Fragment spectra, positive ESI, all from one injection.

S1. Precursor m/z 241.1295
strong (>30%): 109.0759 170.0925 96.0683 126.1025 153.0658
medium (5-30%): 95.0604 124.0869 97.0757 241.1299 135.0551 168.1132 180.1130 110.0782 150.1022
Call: C10H16N4O3, seen as [M+H]+. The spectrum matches Anserine, Cn1cncc1CC(N=C(O)CCN)C(=O)O (MSI level 2). RT 0.2 min.
Fragment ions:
95.0604: C5H7N2+ (piece *Cc1cncn1C)
97.0757: C5H9N2+ (piece *Cc1cncn1C)
109.0759: C6H9N2+
124.0869: C6H10N3+
126.1025: C6H12N3+
135.0551: C7H7N2O+
150.1022: C8H12N3+ (loss of C2H5NO3)
153.0658: C7H9N2O2+ (piece *C(Cc1cncn1C)C(=O)O)
168.1132: C8H14N3O+ (loss of C2H3NO2)
170.0925: C7H12N3O2+ (loss of C3H5NO)
180.1130: C9H14N3O+ (loss of CH3NO2)
241.1299: precursor

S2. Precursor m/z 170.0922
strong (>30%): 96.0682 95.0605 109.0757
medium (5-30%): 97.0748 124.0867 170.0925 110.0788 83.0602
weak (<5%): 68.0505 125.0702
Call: [M+H]+ of 3-methylhistidine (C7H11N3O2); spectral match. Cn1cncc1CC(N)C(=O)O No standard was run, so an isomer is possible. Possibly an in-source product of S1. RT 0.2 min.
Fragment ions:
68.0505: C4H6N+
83.0602: C4H7N2+ (piece *c1cncn1C)
95.0605: C5H7N2+ (piece *Cc1cncn1C)
109.0757: C6H9N2+ (loss of CH3NO2)
125.0702: C6H9N2O+ (loss of CH3NO)
170.0925: precursor

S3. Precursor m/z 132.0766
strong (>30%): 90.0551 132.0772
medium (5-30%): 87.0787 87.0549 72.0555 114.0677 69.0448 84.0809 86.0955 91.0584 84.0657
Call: Ion formula C4H10N3O2+; adduct and structure open. Likely class: Carboxylic acids and derivatives. Possibly formed in the source. RT 0.3 min.
Fragment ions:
69.0448: C3H5N2+ (loss of CH5NO2)
87.0549: C3H7N2O+ (loss of CH3NO)
90.0551: C3H8NO2+ (loss of CH2N2)
132.0772: precursor

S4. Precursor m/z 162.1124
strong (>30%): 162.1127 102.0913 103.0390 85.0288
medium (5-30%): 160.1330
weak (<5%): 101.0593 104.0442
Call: Ion formula C7H16NO3+; adduct and structure open. RT 0.3 min.
Fragment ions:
85.0288: C4H5O2+ (loss of C3H11NO)
101.0593: C5H9O2+ (loss of C2H7NO)
102.0913: C5H12NO+ (loss of C2H4O2)
103.0390: C4H7O3+ (loss of C3H9N)
162.1127: precursor

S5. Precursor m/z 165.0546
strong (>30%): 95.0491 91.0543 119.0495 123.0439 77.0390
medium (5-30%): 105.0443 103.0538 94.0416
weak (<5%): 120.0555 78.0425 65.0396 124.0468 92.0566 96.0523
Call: Ion formula C9H9O3+; adduct and structure open. RT 0.4 min.
Fragment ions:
77.0390: C6H5+ (loss of C3H4O3)
91.0543: C7H7+ (loss of C2H2O3)
95.0491: C6H7O+ (loss of C3H2O2)
103.0538: C8H7+ (loss of CH2O3)
119.0495: C8H7O+ (loss of CH2O2)
123.0439: C7H7O2+ (loss of C2H2O)

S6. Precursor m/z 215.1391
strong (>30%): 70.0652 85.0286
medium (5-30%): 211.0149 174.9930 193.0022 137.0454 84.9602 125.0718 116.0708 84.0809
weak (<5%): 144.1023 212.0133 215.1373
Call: Ion C10H19N2O3+, likely [M+H]+ of C10H18N2O3; structure open. RT 0.5 min.
Fragment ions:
70.0652: C4H8N+
84.0809: C5H10N+
85.0286: C4H5O2+
116.0708: C5H10NO2+ (loss of C5H9NO)
125.0718: C6H9N2O+ (loss of C4H10O2)
144.1023: C7H14NO2+ (loss of C3H5NO)
215.1373: precursor

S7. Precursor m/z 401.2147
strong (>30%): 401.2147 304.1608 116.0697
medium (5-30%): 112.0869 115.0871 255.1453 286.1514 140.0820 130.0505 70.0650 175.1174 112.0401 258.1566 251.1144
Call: Ion C16H29N6O6+, likely [M+H]+ of C16H28N6O6; structure open. RT 0.6 min.
Fragment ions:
70.0650: C4H8N+
112.0401: C5H6NO2+
112.0869: C5H10N3+
115.0871: C5H11N2O+
130.0505: C5H8NO3+
140.0820: C6H10N3O+
251.1144: C11H15N4O3+
255.1453: C11H19N4O3+
258.1566: C10H20N5O3+
286.1514: C11H20N5O4+
304.1608: C11H22N5O5+ (loss of C5H7NO)
401.2147: precursor

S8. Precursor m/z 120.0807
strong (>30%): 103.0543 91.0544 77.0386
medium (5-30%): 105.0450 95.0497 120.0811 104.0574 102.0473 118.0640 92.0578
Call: Ion formula C8H10N+; adduct and structure open. RT 0.6 min.
Fragment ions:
77.0386: C6H5+ (loss of C2H5N)
91.0544: C7H7+ (loss of CH3N)
103.0543: C8H7+ (loss of NH3)
120.0811: precursor

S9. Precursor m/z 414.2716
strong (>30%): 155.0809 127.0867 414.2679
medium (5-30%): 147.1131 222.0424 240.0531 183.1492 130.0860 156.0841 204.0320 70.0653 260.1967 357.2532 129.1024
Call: Ion C19H36N5O5+, likely [M+H]+ of C19H35N5O5; structure open. Likely class: Polypeptides. RT 0.6 min.
Fragment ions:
70.0653: C4H8N+
127.0867: C6H11N2O+
129.1024: C6H13N2O+
130.0860: C6H12NO2+
147.1131: C6H15N2O2+
155.0809: C7H11N2O2+
183.1492: C10H19N2O+
260.1967: C12H26N3O3+
414.2679: precursor
Chance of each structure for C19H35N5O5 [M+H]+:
CC(C)CC(NC(=O)C1CCCN1C(=O)CN)C(=O)NC(CCCCN)C(=O)O (in silico), p=0.17
CCC(C)C(NC(=O)C1CCCN1C(=O)CN)C(=O)NC(CCCCN)C(=O)O (in silico), p=0.06
not listed, p=0.77

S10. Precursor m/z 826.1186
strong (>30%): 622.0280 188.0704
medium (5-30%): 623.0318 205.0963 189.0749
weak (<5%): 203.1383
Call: No annotation. RT 1.2 min.

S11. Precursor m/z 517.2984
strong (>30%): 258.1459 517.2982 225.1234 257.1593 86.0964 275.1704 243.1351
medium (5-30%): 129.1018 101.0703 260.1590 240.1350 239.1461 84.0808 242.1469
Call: Ion C22H41N6O8+, likely [M+H]+ of C22H40N6O8; structure open. RT 1.3 min.
Fragment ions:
84.0808: C5H10N+
86.0964: C5H12N+
101.0703: C4H9N2O+
129.1018: C6H13N2O+
225.1234: C11H17N2O3+
239.1461: C6H19N6O4+
240.1350: C11H18N3O3+
242.1469: C6H20N5O5+
243.1351: C12H15N6+
275.1704: C11H23N4O4+
517.2982: precursor

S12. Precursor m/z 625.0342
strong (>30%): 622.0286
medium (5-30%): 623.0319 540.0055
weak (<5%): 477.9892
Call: No confident match or formula. RT 1.6 min.

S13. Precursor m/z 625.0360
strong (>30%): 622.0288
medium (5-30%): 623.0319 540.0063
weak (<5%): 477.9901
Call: Unassigned. RT 1.7 min.

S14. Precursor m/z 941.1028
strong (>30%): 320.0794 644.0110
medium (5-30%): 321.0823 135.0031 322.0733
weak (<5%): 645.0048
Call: No confident match or formula. RT 1.8 min.

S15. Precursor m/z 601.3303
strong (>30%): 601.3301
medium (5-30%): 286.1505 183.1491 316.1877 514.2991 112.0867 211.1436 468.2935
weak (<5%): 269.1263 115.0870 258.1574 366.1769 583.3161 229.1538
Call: Ion C25H45N8O9+, likely [M+H]+ of C25H44N8O9; structure open. RT 2.9 min.
Fragment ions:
112.0867: C5H10N3+
115.0870: C5H11N2O+
183.1491: C10H19N2O+
211.1436: C11H19N2O2+
229.1538: C11H21N2O3+
269.1263: C12H13N8+
468.2935: C21H38N7O5+
514.2991: C22H40N7O7+ (loss of C3H5NO2)
601.3301: precursor

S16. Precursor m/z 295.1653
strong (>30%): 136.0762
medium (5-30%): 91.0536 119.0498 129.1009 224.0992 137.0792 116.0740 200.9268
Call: H-Tyr-Leu-OH, CC(C)CC(NC(=O)C(N)Cc1ccc(O)cc1)C(=O)O or a close isomer (C15H22N2O4, [M+H]+). Likely class: Carboxylic acids and derivatives. RT 3.1 min.
Fragment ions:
91.0536: C7H7+
119.0498: C8H7O+
136.0762: C8H10NO+
Chance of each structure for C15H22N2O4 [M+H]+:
H-Tyr-Leu-OH, CC(C)CC(NC(=O)C(N)Cc1ccc(O)cc1)C(=O)O, p=0.40
H-Tyr-Ile-OH, CCC(C)C(NC(=O)C(N)Cc1ccc(O)cc1)C(=O)O, p=0.09
not listed, p=0.51

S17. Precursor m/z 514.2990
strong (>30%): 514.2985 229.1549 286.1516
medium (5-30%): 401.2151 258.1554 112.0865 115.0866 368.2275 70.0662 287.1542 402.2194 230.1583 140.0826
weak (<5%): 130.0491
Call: Ion C22H40N7O7+, likely [M+H]+ of C22H39N7O7; structure open. RT 3.1 min.
Fragment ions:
112.0865: C5H10N3+
115.0866: C5H11N2O+
130.0491: C5H8NO3+
140.0826: C6H10N3O+
229.1549: C11H21N2O3+
258.1554: C10H20N5O3+
286.1516: C11H20N5O4+
401.2151: C16H29N6O6+
514.2985: precursor

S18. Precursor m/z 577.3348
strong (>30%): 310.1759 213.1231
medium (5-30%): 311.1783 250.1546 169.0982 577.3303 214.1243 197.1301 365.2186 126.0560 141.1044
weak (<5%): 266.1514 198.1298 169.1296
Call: Ion C28H45N6O7+, likely [M+H]+ of C28H44N6O7; structure open. RT 3.3 min.
Fragment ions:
213.1231: C10H17N2O3+
250.1546: C13H20N3O2+
310.1759: C15H24N3O4+
365.2186: C18H29N4O4+
577.3303: precursor
Chance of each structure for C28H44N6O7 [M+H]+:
CC(NC(=O)C1CCCN1)C(=O)NC(C(=O)N1CCCC1C(=O)N1CCCC1C(=O)N1CCCC1C(=O)O)C(C)C, p=0.33
CC(N)C(=O)N1CCCC1C(=O)NC(C(=O)N1CCCC1C(=O)N1CCCC1C(=O)N1CCCC1C(=O)O)C(C)C (in silico), p=0.03
not listed, p=0.64

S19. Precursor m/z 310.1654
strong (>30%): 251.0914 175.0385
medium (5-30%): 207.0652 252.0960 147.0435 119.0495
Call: Sinapine, C16H24NO5, [M]+, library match (level 2). SMILES COc1cc(C=CC(=O)OCC[N+](C)(C)C)cc(OC)c1O. RT 3.4 min.
Fragment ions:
119.0495: C8H7O+
147.0435: C9H7O2+ coumaroyl acylium
207.0652: C11H11O4+ (piece *C(=O)C=Cc1cc(OC)c(O)c(OC)c1)
251.0914: C13H15O5+ (piece *CCOC(=O)C=Cc1cc(OC)c(O)c(OC)c1)

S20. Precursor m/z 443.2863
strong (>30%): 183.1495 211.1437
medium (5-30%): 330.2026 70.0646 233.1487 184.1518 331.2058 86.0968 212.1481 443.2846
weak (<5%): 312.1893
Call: Ion C21H39N4O6+, likely [M+H]+ of C21H38N4O6; structure open. Likely class: Polypeptides. RT 3.4 min.
Fragment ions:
70.0646: C4H8N+
86.0968: C5H12N+
183.1495: C10H19N2O+
211.1437: C11H19N2O2+
233.1487: C10H21N2O4+
330.2026: C15H28N3O5+
443.2846: precursor
Chance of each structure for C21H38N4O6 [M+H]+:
CCC(C)C(N)C(=O)N1CCCC1C(=O)NC(C(=O)NC(C(=O)O)C(C)O)C(C)CC (in silico), p=0.06
CCC(C)C(N)C(=O)N1CCCC1C(=O)NC(CC(C)C)C(=O)NC(C(=O)O)C(C)O (in silico), p=0.04
not listed, p=0.90

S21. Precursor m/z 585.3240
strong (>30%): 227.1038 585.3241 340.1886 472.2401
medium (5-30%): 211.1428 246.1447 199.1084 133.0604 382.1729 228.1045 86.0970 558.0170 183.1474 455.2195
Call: Ion C26H45N6O9+, likely [M+H]+ of C26H44N6O9; structure open. RT 3.6 min.
Fragment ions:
86.0970: C5H12N+
133.0604: C4H9N2O3+
199.1084: C9H15N2O3+
211.1428: C9H17N5O+•
227.1038: C11H11N6+
246.1447: C10H20N3O4+
340.1886: C18H28O6+•
382.1729: C16H24N5O6+
472.2401: C20H34N5O8+
585.3241: precursor
Chance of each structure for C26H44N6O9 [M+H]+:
CCC(C)C(N)C(=O)N1CCCC1C(=O)NC(CCC(=O)O)C(=O)NC(C(=O)NC(CC(N)=O)C(=O)O)C(C)CC (in silico), p=0.11
CCC(C)C(N)C(=O)N1CCCC1C(=O)NC(CCC(=O)O)C(=O)NC(CC(C)C)C(=O)NC(CC(N)=O)C(=O)O (in silico), p=0.04
not listed, p=0.85

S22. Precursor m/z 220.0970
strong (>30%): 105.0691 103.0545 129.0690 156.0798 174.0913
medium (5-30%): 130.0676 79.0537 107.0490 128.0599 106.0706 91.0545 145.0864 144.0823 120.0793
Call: Ion formula C12H14NO3+; adduct and structure open. RT 3.8 min.
Fragment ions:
79.0537: C6H7+
91.0545: C7H7+
103.0545: C8H7+
105.0691: C8H9+
107.0490: C7H7O+
129.0690: C10H9+ (loss of C2H5NO3)
174.0913: C11H12NO+ (loss of CH2O2)

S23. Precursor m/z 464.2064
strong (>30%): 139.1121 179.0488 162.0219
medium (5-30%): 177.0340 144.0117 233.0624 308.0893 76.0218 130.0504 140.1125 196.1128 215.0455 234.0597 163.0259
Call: Ion C19H34N3O8S+, likely [M+H]+ of C19H33N3O8S; structure open. RT 3.9 min.
Fragment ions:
76.0218: C2H6NS+
130.0504: C5H8NO3+
139.1121: C9H15O+
144.0117: C5H6NO2S+
162.0219: C5H8NO3S+
196.1128: C14H14N+
215.0455: C11H7N2O3+
233.0624: C13H13O2S+
Chance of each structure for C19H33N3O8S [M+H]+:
GSHNA, CCCCCC1OC(O)CC1SCC(NC(=O)CCC(N)C(=O)O)C(=O)NCC(=O)O, p=0.43
4-hydroxynonenal glutathione, CCCCCC(O)C(CC=O)SCC(NC(=O)CCC(N)C(=O)O)C(=O)NCC(=O)O, p=0.22
CCCCCC(O)CC=C(O)NC(CCC(=O)NC(CS)C(=O)NCC(=O)O)C(=O)O, p=0.03
not listed, p=0.32

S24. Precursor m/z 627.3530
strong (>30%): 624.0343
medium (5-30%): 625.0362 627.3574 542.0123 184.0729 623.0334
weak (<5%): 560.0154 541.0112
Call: No confident match or formula. RT 4.3 min.

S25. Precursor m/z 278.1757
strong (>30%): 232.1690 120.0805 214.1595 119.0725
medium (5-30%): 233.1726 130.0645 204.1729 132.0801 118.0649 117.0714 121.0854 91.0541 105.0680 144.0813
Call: Ion C16H24NO3+, likely [M+H]+ of C16H23NO3; structure open. RT 4.5 min.
Fragment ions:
91.0541: C7H7+
118.0649: C8H8N+
119.0725: C8H9N+•
120.0805: C8H10N+
130.0645: C9H8N+
132.0801: C9H10N+
144.0813: C10H10N+
214.1595: C15H20N+ (loss of CH2O2 + H2O)
232.1690: C15H22NO+ (loss of CH2O2)
Chance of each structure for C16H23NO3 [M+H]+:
CCCCCC(=O)CNC(Cc1ccccc1)C(=O)O (in silico), p=0.18
not listed, p=0.82

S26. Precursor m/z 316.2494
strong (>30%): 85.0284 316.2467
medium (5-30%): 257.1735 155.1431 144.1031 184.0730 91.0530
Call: acylcarnitine; CAR 10:0; C17H33NO4; [M+H]+. RT 5.5 min.
Fragment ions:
85.0284: C4H5O2+
155.1431: C10H19O+
316.2467: precursor

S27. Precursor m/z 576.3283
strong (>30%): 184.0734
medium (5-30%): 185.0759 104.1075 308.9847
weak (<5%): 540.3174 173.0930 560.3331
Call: Ion formula C26H52NNaO9P+; adduct and structure open. This ion alone may not settle the call. RT 5.5 min.
Fragment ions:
104.1075: C5H14NO+

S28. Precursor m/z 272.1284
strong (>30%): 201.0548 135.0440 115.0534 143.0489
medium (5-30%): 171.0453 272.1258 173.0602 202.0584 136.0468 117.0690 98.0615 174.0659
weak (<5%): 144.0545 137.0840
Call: [M+H]+, C16H17NO3, O=C(C=CC=Cc1ccc2c(c1)OCO2)N1CCCC1, Piperyline [level 2] Isomers are not excluded. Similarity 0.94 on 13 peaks. RT 5.7 min.
Fragment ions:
115.0534: C9H7+
117.0690: C9H9+
135.0440: C8H7O2+
143.0489: C10H7O+
173.0602: C11H9O2+ (piece *C=CC=Cc1ccc2c(c1)OCO2)
201.0548: C12H9O3+ (piece *C(=O)C=CC=Cc1ccc2c(c1)OCO2)
272.1258: precursor

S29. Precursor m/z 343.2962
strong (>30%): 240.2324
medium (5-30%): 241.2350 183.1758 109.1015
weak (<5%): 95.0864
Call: Ion formula C19H39N2O3+; adduct and structure open. Likely class: Carboxylic acids and derivatives. RT 5.8 min.
Fragment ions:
95.0864: C7H11+
109.1015: C8H13+
240.2324: C15H30NO+

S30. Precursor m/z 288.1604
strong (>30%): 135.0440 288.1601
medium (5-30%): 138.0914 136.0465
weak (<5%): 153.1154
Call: [M+H]+, C17H21NO3, C1CCN(C(=O)C=CCCc2ccc3c(c2)OCO3)CC1, Piperanine [level 2]. RT 6.0 min.
Fragment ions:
135.0440: C8H7O2+ methylenedioxybenzyl or methoxybenzoyl
138.0914: C8H12NO+ (piece *C=CC(=O)N1CCCCC1)
288.1601: precursor

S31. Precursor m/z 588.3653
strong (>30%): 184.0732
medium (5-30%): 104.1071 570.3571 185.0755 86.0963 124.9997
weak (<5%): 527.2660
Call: [M+H]+ of PC 22:3, C30H54NO8P. RT 6.3 min.
Fragment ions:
86.0963: C5H12N+
104.1071: C5H14NO+
124.9997: C2H6O4P+
570.3571: C30H53NO7P+ (loss of H2O)

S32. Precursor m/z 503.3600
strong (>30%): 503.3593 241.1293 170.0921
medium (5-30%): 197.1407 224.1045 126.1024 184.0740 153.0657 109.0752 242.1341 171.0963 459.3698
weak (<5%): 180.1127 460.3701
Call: Ion C28H47N4O4+, likely [M+H]+ of C28H46N4O4; structure open. RT 6.6 min.
Fragment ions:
109.0752: C6H9N2+
126.1024: C6H12N3+
153.0657: C7H9N2O2+
170.0921: C7H12N3O2+
180.1127: C9H14N3O+
224.1045: C12H16O4+•
241.1293: C10H17N4O3+
459.3698: C27H47N4O2+ (loss of CO2)
503.3593: precursor
Chance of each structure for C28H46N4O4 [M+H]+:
CCCCCC=CCC=CCCCCCCCC(=O)NCCC(=O)NC(Cc1cncn1C)C(=O)O (in silico), p=0.22
not listed, p=0.78

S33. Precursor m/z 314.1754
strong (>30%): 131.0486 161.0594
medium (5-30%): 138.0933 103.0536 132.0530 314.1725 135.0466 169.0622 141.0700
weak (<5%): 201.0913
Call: Ion formula C19H24NO3+; adduct and structure open. Likely class: Benzodioxoles. RT 6.6 min.
Fragment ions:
103.0536: C8H7+
131.0486: C9H7O+
141.0700: C11H9+
161.0594: C10H9O2+
201.0913: C13H13O2+
314.1725: precursor

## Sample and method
Source given for the study: food metagenome
MS platform: maXis
Preparation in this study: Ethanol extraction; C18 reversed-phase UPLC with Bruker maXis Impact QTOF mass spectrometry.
Study design: Untargeted metabolomics of food samples from a human diet study, extracted with ethanol and analysed by LC-MS on a QTOF instrument.
Material: food
Method: C18 RP-UPLC, Bruker maXis Impact QTOF
Extract: ethanol
Dataset: ONR - Human Diet - QTOF
